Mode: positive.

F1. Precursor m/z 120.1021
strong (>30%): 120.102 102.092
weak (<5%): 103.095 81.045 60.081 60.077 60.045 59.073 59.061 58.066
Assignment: The ion is C5H14NO2+. It comes off at 488 s.
Possible structures for C5H13NO2 [M+H]+ (probability): 1-hydroxy-2-(trimethylazaniumyl)ethanolate, C[N+](C)(C)CC([O-])O, p=47%; not listed, p=53%
Peaks: 58.066 C3H8N+ (C2H6O2 lost); 102.092 C5H12NO+ (H2O lost); 120.102 C5H14NO2+ (precursor)

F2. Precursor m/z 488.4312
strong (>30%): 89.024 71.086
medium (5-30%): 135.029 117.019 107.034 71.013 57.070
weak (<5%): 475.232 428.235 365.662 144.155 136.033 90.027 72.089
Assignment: Ion C28H58NO5+, likely [M+NH4]+ of C28H54O5; structure open. It comes off at 484 s.
Peaks: 57.070 C4H9+; 71.013 C3H3O2+; 71.086 C5H11+; 89.024 C3H5O3+; 107.034 C3H7O4+; 117.019 C4H5O4+; 135.029 C4H7O5+

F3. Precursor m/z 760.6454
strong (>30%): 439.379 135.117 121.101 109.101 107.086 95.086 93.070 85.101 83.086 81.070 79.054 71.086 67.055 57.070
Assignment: Ion formula probably C47H86NO6+. It comes off at 469 s.
Peaks: 57.070 C4H9+; 67.055 C5H7+; 71.086 C5H11+; 79.054 C6H7+; 81.070 C6H9+; 83.086 C6H11+; 85.101 C6H13+; 93.070 C7H9+; 95.086 C7H11+; 107.086 C8H11+; 109.101 C8H13+; 121.101 C9H13+; 135.117 C10H15+; 439.379 C27H51O4+

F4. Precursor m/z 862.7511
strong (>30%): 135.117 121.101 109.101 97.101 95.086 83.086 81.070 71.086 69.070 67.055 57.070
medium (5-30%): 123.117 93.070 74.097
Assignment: The ion is C53H100NO7+. Class: Glycerolipids. It comes off at 487 s.
Peaks: 57.070 C4H9+; 67.055 C5H7+; 69.070 C5H9+; 71.086 C5H11+; 81.070 C6H9+; 83.086 C6H11+; 93.070 C7H9+; 95.086 C7H11+; 97.101 C7H13+; 109.101 C8H13+; 121.101 C9H13+; 123.117 C9H15+; 135.117 C10H15+

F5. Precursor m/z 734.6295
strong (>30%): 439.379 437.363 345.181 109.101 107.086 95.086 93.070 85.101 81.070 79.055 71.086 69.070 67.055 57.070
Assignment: triacylglycerol; TG 42:3; C45H80O6; [M+NH4]+. It comes off at 483 s.
Peaks: 57.070 C4H9+; 67.055 C5H7+; 69.070 C5H9+; 71.086 C5H11+; 79.055 C6H7+; 81.070 C6H9+; 85.101 C6H13+; 93.070 C7H9+; 95.086 C7H11+; 107.086 C8H11+; 109.101 C8H13+; 437.363 C27H49O4+; 439.379 C27H51O4+

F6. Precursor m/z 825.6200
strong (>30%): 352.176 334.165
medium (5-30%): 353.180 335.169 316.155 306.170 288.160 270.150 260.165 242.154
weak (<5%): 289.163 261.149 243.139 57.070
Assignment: Not annotated. It comes off at 469 s.

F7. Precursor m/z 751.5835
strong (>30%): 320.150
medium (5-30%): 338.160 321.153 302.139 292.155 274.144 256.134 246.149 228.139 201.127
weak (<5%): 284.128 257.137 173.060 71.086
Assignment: Not annotated. It comes off at 480 s.

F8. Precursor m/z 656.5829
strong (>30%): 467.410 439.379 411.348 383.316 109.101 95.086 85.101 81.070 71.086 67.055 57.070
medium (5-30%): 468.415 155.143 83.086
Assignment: triacylglycerol; TG 36:0; C39H74O6; [M+NH4]+. It comes off at 462 s.
Peaks: 57.070 C4H9+; 67.055 C5H7+; 71.086 C5H11+; 81.070 C6H9+; 83.086 C6H11+; 85.101 C6H13+; 95.086 C7H11+; 109.101 C8H13+; 155.143 C10H19O+; 383.316 C23H43O4+; 411.348 C25H47O4+; 439.379 C27H51O4+; 467.410 C29H55O4+

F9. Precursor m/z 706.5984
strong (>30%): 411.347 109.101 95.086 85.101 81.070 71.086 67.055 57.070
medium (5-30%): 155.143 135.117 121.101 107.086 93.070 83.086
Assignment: [M+NH4]+ of TG 40:3, C43H76O6 (rule-based lipid annotation). Only the total of carbons and double bonds is known. It comes off at 471 s.
Peaks: 57.070 C4H9+; 67.055 C5H7+; 71.086 C5H11+; 81.070 C6H9+; 83.086 C6H11+; 85.101 C6H13+; 93.070 C7H9+; 95.086 C7H11+; 107.086 C8H11+; 109.101 C8H13+; 121.101 C9H13+; 135.117 C10H15+; 155.143 C10H19O+; 411.347 C25H47O4+

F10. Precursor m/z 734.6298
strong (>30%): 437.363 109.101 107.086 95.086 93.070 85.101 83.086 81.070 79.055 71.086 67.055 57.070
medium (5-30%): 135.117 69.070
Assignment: Lipid: TG 42:3 (C45H80O6, [M+NH4]+). Sum composition; the individual chains are not resolved. It comes off at 462 s.
Peaks: 57.070 C4H9+; 67.055 C5H7+; 69.070 C5H9+; 71.086 C5H11+; 79.055 C6H7+; 81.070 C6H9+; 83.086 C6H11+; 85.101 C6H13+; 93.070 C7H9+; 95.086 C7H11+; 107.086 C8H11+; 109.101 C8H13+; 135.117 C10H15+; 437.363 C27H49O4+

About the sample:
Species: Mus musculus
Instrument: Q Exactive
Run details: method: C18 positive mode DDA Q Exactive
Data set: Maternal Infant Mouse Antibiotics
Repository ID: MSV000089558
